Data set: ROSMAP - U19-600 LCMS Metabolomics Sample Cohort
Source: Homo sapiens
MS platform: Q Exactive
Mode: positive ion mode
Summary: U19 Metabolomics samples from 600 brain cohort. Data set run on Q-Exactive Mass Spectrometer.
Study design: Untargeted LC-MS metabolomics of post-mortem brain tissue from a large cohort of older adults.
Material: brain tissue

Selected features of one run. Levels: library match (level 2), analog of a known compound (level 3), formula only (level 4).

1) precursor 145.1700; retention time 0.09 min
100.113 = 999 C6H14N+ loss of C2H7N;
122.019 = 259;
121.966 = 223;
123.965 = 104;
72.081 = 85 C4H10N+ loss of C4H11N;
103.956 = 73;
101.116 = 70;
84.960 = 68;
62.930 = 50;
99.045 = 42;
128.143 = 36;
145.170 = 35 C8H21N2+ precursor;
118.968 = 33;
58.066 = 33
ID: C8H21N2+; most likely C8H20N2 as [M+H]+. No structure assigned. Class: Organonitrogen compounds. (p = 0.91)

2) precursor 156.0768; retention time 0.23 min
110.072 = 999 C5H8N3+ histidine immonium;
156.077 = 174 C6H10N3O2+ precursor;
74.097 = 84;
95.061 = 66 C5H7N2+ loss of CH3NO2;
111.075 = 63;
83.061 = 31;
130.063 = 27;
93.045 = 21
ID: [M+H]+ of C6H9N3O2: histidine, NC(Cc1c[nH]cn1)C(=O)O. (p = 0.91).
Chance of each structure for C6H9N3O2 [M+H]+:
histidine, NC(Cc1c[nH]cn1)C(=O)O (91%)
none of these (9%)

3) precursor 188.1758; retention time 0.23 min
72.081 = 999 C4H10N+;
100.076 = 887 C5H10NO+ loss of C4H12N2;
171.149 = 490 C9H19N2O+ loss of NH3;
188.176 = 487 C9H22N3O+ precursor;
84.081 = 171 C5H10N+;
117.102 = 146 C5H13N2O+ loss of C4H9N;
130.086 = 141;
130.098 = 139;
114.092 = 123 C6H12NO+ loss of C3H10N2;
70.066 = 89 C4H8N+;
172.153 = 63;
60.082 = 54;
73.085 = 53;
101.079 = 52
ID: N1-Acetylspermidine, C9H21N3O, [M+H]+, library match (level 2). SMILES CC(=O)NCCCNCCCCN

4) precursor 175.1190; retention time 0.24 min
70.066 = 999 C4H8N+;
175.119 = 859 C6H15N4O2+ precursor;
60.056 = 706;
116.071 = 698 C5H10NO2+ loss of CH5N3;
130.098 = 269 C5H12N3O+ loss of CH3NO;
158.092 = 247 C6H12N3O2+ loss of NH3;
72.081 = 87 C4H10N+;
112.087 = 86 C5H10N3+ loss of CH5NO2;
159.076 = 80;
113.071 = 61 C5H9N2O+ loss of CH6N2O;
71.069 = 50;
157.108 = 48 C6H13N4O+ loss of H2O;
115.087 = 45 C5H11N2O+ loss of CH4N2O;
117.074 = 45
ID: [M+H]+, C6H14N4O2, N=C(N)NCCCC(N)C(=O)O, Arginine [level 2]. Class: Organic acids and derivatives / Carboxylic acids and derivatives.

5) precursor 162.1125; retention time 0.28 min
162.112 = 999 C7H16NO3+ precursor;
103.039 = 268 C4H7O3+ loss of C3H9N;
120.966 = 206;
60.082 = 174 C3H10N+;
85.029 = 163 C4H5O2+ loss of C3H11NO;
70.066 = 106 C4H8N+ loss of C3H8O3;
102.092 = 59 C5H12NO+ loss of C2H4O2;
69.034 = 57 C4H5O+ loss of C3H11NO2;
98.060 = 48 C5H8NO+ loss of C2H8O2;
116.071 = 33 C5H10NO2+ loss of C2H6O;
84.045 = 32 C4H6NO+ loss of C3H10O2;
100.022 = 30;
127.039 = 29;
102.055 = 25 C4H8NO2+ loss of C3H8O
ID: Ion formula C7H16NO3+; adduct and structure open. (p = 1.00)

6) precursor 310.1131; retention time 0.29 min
274.092 = 999 C11H16NO7+ loss of 2 H2O;
121.029 = 915 C7H5O2+;
167.034 = 671 C8H7O4+;
292.103 = 481;
197.045 = 437 C9H9O5+;
130.050 = 340 C5H8NO3+;
179.034 = 291 C9H7O4+;
60.045 = 289 C2H6NO+;
151.039 = 251 C8H7O3+;
112.040 = 247 C5H6NO2+;
196.061 = 229 C9H10NO4+;
226.071 = 216;
232.081 = 210 C9H14NO6+ loss of C2H6O3;
84.045 = 192 C4H6NO+
ID: N-acetylneuraminate, C11H19NO9, [M+H]+, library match (level 2). SMILES CC(O)=NC1C(O)CC(O)(C(=O)O)OC1C(O)C(O)CO The isomer Aceneuramic acid (CC(=O)NC(C(O)CC(=O)C(=O)O)C(O)C(O)C(O)CO) fits about as well.

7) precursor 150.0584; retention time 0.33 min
56.050 = 999 C3H6N+ loss of C2H6O2S;
104.053 = 980 C4H10NS+ loss of CH2O2;
133.032 = 783 C5H9O2S+ loss of NH3;
61.011 = 309 C2H5S+ loss of C3H7NO2;
102.055 = 308 C4H8NO2+ loss of CH4S;
150.058 = 128 C5H12NO2S+ precursor;
87.027 = 116 C4H7S+ loss of CH5NO2;
74.061 = 83 C3H8NO+ loss of C2H4OS;
84.045 = 48 C4H6NO+ loss of CH6OS;
105.057 = 47;
134.035 = 45;
74.024 = 44 C2H4NO2+ loss of C3H8S;
57.054 = 34;
85.048 = 26
ID: Level 2: Methionine | C5H11NO2S | [M+H]+ | CSCCC(N)C(=O)O

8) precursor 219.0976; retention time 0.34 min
130.050 = 999 C5H8NO3+ loss of C3H7NO2;
84.045 = 491 C4H6NO+;
74.061 = 332 C3H8NO+;
97.065 = 254 C6H9O+;
184.060 = 205 C8H10NO4+ loss of H2O + NH3;
86.097 = 135 C5H12N+;
90.055 = 126 C3H8NO2+;
102.055 = 103 C4H8NO2+;
115.076 = 100 C6H11O2+;
118.087 = 87 C5H12NO2+;
174.076 = 82 C7H12NO4+ loss of CH3NO;
85.029 = 77 C4H5O2+;
72.081 = 70 C4H10N+;
175.108 = 65 C7H15N2O3+ loss of CO2
ID: C8H15N2O5+; most likely C8H14N2O5 as [M+H]+. No structure assigned. Class: Carboxylic acids and derivatives. (p = 0.94).
Chance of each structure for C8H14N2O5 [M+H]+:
N-lactoylglutamine, CC(O)C(=O)NC(CCC(N)=O)C(=O)O (16%)
CC(NC(=O)CCC(N)C(=O)O)C(=O)O (7%)
Alanine glutamate, CC(N)C(=O)NC(CCC(=O)O)C(=O)O (4%)
none of these (73%)

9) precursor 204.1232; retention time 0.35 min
158.118 = 999 C8H16NO2+ loss of CH2O2;
86.097 = 467 C5H12N+;
204.123 = 131 C9H18NO4+ precursor;
85.029 = 129 C4H5O2+;
146.982 = 127;
142.032 = 119;
84.045 = 106 C4H6NO+;
102.055 = 96 C4H8NO2+;
159.121 = 95;
60.045 = 83 C2H6NO+;
84.081 = 75 C5H10N+;
138.055 = 74 C7H8NO2+ loss of C2H10O2;
98.097 = 71 C6H12N+;
169.086 = 70 C9H13O3+ loss of H2O + NH3
ID: Ion formula C9H18NO4+; adduct and structure open. (p = 0.99)

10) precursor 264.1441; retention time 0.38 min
200.128 = 999 C10H18NO3+ loss of CH2O2 + H2O;
246.134 = 831 C11H20NO5+ loss of H2O;
228.123 = 426 C11H18NO4+ loss of 2 H2O;
86.097 = 257 C5H12N+;
218.139 = 216 C10H20NO4+ loss of CH2O2;
131.058 = 180;
182.118 = 141 C10H16NO2+ loss of CH6O4;
247.137 = 136;
201.132 = 125;
88.040 = 94 C3H6NO2+;
132.102 = 76 C6H14NO2+;
229.126 = 65;
87.032 = 56;
190.071 = 49 C7H12NO5+ loss of C4H10O
ID: C11H22NO6+; most likely C11H21NO6 as [M+H]+. No structure assigned. (p = 0.99).
Chance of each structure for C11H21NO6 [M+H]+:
CC(C)CC(NCC(=O)C(O)C(O)CO)C(=O)O (19%)
CC(C)CC(NCC1(O)OCC(O)C1O)C(=O)O (in silico) (6%)
none of these (75%)

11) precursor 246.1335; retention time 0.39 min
200.128 = 999 C10H18NO3+ loss of CH2O2;
228.123 = 475 C11H18NO4+ loss of H2O;
86.097 = 438 C5H12N+;
246.134 = 403 C11H20NO5+ precursor;
131.058 = 277;
182.118 = 184 C10H16NO2+ loss of CH2O2 + H2O;
87.032 = 147;
218.139 = 131 C10H20NO4+ loss of CO;
88.040 = 120 C3H6NO2+;
201.132 = 111;
142.086 = 99 C7H12NO2+;
190.071 = 74 C7H12NO5+ loss of C4H8;
114.055 = 67 C5H8NO2+;
72.081 = 65 C4H10N+
ID: Ion formula C11H20NO5+; adduct and structure open. Class: Carboxylic acids and derivatives. (p = 1.00)

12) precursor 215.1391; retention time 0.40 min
70.066 = 999 C4H8N+;
215.139 = 237 C10H19N2O3+ precursor;
72.081 = 120 C4H10N+;
200.129 = 69;
71.069 = 49;
128.071 = 40;
116.071 = 39;
102.056 = 37;
84.045 = 31;
170.118 = 31;
74.097 = 30;
170.030 = 26;
112.076 = 25;
113.060 = 25
ID: C10H19N2O3+; most likely C10H18N2O3 as [M+H]+. No structure assigned. Class: Carboxylic acids and derivatives. (p = 0.96).
Chance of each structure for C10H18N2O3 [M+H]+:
H-Pro-Val-OH, CC(C)C(NC(=O)C1CCCN1)C(=O)O (48%)
none of these (52%)
